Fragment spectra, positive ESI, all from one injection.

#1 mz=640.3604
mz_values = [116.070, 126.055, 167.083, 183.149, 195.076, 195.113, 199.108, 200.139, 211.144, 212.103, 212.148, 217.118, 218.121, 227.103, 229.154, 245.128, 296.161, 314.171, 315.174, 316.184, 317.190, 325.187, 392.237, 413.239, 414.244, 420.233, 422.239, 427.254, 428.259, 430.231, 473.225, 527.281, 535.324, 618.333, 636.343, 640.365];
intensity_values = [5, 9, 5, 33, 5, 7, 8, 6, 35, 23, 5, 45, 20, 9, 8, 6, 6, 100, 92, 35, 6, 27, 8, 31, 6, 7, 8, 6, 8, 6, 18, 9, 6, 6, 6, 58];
Likely formula C29H49N7O9 ([M+H]+, ion C29H50N7O9+). Class: Polypeptides. (p = 0.91). Elutes at 4.6 min.
Assigned peaks: 116.070 C5H10NO2+; 126.055 C6H8NO2+; 167.083 C8H11N2O2+; 183.149 C10H19N2O+; 195.076 C9H11N2O3+; 195.113 C10H15N2O2+; 199.108 C9H15N2O3+; 200.139 C9H18N3O2+; 211.144 C11H19N2O2+; 229.154 C11H21N2O3+; 473.225 C20H33N4O9+ (C9H17N3 lost); 535.324 C26H43N6O6+ (C3H7NO3 lost); 640.365 C29H50N7O9+ (precursor)

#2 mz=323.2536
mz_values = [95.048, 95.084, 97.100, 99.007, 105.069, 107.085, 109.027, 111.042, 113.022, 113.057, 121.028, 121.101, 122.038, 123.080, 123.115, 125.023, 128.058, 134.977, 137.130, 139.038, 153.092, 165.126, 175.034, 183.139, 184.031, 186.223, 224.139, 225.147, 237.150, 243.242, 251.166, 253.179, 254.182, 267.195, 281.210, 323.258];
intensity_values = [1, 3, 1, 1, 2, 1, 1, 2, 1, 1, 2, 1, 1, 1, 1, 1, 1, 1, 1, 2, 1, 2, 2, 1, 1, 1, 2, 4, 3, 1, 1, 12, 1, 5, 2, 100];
Likely formula C20H34O3 ([M+H]+, ion C20H35O3+). Class: Pyrans. (p = 0.94). Elutes at 11.7 min.
Assigned peaks: 95.048 C6H7O+; 95.084 C7H11+; 97.100 C7H13+; 99.007 C4H3O3+; 105.069 C8H9+; 107.085 C8H11+; 109.027 C6H5O2+; 111.042 C6H7O2+; 113.022 C5H5O3+; 121.028 C7H5O2+; 121.101 C9H13+; 123.080 C8H11O+; 123.115 C9H15+; 125.023 C6H5O3+ (C14H30 lost); 137.130 C10H17+ (C10H18O3 lost); 139.038 C7H7O3+ (C13H28 lost); 165.126 C11H17O+ (C9H18O2 lost); 225.147 C13H21O3+ (C7H14 lost); 253.179 C15H25O3+ (C5H10 lost); 267.195 C16H27O3+ (C4H8 lost); 281.210 C17H29O3+ (C3H6 lost); 323.258 C20H35O3+ (precursor)
Structure candidates for C20H34O3 [M+H]+, most likely first: 6-heptyl-4-hydroxy-3-octylpyran-2-one, CCCCCCCCc1c(O)cc(CCCCCCC)oc1=O, p=0.13; Photopyrone F, CC(C)CCCCCCCCc1c(O)cc(CC(C)C)oc1=O, p=0.05; something else, p=0.82

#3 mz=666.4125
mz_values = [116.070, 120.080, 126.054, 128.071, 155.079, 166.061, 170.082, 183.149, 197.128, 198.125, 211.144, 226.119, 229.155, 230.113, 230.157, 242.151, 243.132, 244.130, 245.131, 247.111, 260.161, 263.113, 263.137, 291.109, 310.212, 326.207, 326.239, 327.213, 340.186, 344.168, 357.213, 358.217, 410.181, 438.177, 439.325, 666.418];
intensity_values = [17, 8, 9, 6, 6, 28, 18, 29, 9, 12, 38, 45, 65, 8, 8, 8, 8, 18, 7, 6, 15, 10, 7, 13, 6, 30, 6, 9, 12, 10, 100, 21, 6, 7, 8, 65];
Likely formula C32H55N7O8 ([M+H]+, ion C32H56N7O8+). (p = 0.93). Elutes at 5.6 min.
Assigned peaks: 116.070 C5H10NO2+; 126.054 C6H8NO2+; 128.071 C6H10NO2+; 166.061 C7H8N3O2+; 170.082 C8H12NO3+; 183.149 C10H19N2O+; 197.128 C10H17N2O2+; 211.144 C11H19N2O2+; 263.137 C14H19N2O3+; 666.418 C32H56N7O8+ (precursor)

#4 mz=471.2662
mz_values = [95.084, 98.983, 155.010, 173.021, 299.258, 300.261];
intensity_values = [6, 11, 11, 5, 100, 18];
Lipid LPG 15:0 (C21H43O9P, [M+H]+); chains and positions are not fixed. (p = 0.96). Elutes at 10.6 min.
Assigned peaks: 95.084 C7H11+; 98.983 H4O4P+; 155.010 C3H8O5P+; 299.258 C18H35O3+ (C3H9O6P lost)

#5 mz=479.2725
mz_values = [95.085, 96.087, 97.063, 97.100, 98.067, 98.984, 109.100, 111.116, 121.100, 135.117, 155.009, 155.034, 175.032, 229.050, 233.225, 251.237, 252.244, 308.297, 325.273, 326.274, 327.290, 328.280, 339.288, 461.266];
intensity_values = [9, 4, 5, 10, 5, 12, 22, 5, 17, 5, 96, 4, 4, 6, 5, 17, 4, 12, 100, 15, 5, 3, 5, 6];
The ion is C23H44O8P+. Class: Glycerophospholipids. (p = 0.91). Elutes at 11.1 min.
Assigned peaks: 95.085 C7H11+; 97.063 C6H9O+; 97.100 C7H13+; 98.984 H4O4P+; 109.100 C8H13+; 111.116 C8H15+; 121.100 C9H13+; 135.117 C10H15+; 155.009 C3H8O5P+; 233.225 C17H29+; 251.237 C17H31O+; 325.273 C20H37O3+ (C3H7O5P lost); 327.290 C20H39O3+ (C3H5O5P lost); 339.288 C21H39O3+ (C2H5O5P lost); 461.266 C23H42O7P+ (H2O lost)

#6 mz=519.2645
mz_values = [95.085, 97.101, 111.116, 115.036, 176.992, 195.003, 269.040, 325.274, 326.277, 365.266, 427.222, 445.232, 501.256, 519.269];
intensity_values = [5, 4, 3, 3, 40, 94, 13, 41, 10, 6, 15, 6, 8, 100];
Likely formula C23H45O9P ([M+Na]+, ion C23H45NaO9P+). Class: Glycerophospholipids. (p = 0.97). Elutes at 10.9 min.
Assigned peaks: 95.085 C7H11+; 97.101 C7H13+; 325.274 C20H37O3+ (C3H8NaO6P lost); 501.256 C23H43NaO8P+ (H2O lost); 519.269 C23H45NaO9P+ (precursor)

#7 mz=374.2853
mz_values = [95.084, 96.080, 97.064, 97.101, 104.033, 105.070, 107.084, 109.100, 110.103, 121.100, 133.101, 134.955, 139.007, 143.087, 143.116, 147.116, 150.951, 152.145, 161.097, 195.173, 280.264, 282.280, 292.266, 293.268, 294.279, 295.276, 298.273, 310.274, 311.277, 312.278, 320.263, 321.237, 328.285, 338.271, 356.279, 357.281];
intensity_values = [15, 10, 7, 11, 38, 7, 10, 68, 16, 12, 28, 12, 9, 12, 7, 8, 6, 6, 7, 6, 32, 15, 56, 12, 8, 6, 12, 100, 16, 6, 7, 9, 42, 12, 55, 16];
Likely formula C20H39NO5 ([M+H]+, ion C20H40NO5+). Class: Fatty Acyls. (p = 0.97). Elutes at 8.3 min.
Assigned peaks: 95.084 C7H11+; 96.080 C6H10N+; 97.064 C6H9O+; 97.101 C7H13+; 104.033 C3H6NO3+; 105.070 C8H9+; 107.084 C8H11+; 109.100 C8H13+; 121.100 C9H13+; 133.101 C10H13+; 147.116 C11H15+; 161.097 C11H13O+; 195.173 C13H23O+ (C7H17NO4 lost); 280.264 C18H34NO+ (C2H6O4 lost); 282.280 C18H36NO+ (C2H4O4 lost); 294.279 C19H36NO+ (CH4O4 lost); 298.273 C18H36NO2+ (C2H4O3 lost); 310.274 C19H36NO2+ (CH2O2 + H2O lost); 321.237 C20H33O3+ (2 H2O + NH3 lost); 328.285 C19H38NO3+ (CH2O2 lost); 356.279 C20H38NO4+ (H2O lost)

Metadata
Organism: Photorhabdus or Xenorhabdus
MS platform: impact
Preparation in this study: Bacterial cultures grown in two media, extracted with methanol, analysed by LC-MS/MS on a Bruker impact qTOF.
Method: Bruker impact qTOF LC-MS/MS
Material: bacterial culture extract
Extract: methanol
Data set: PhotoXeno Thai screen
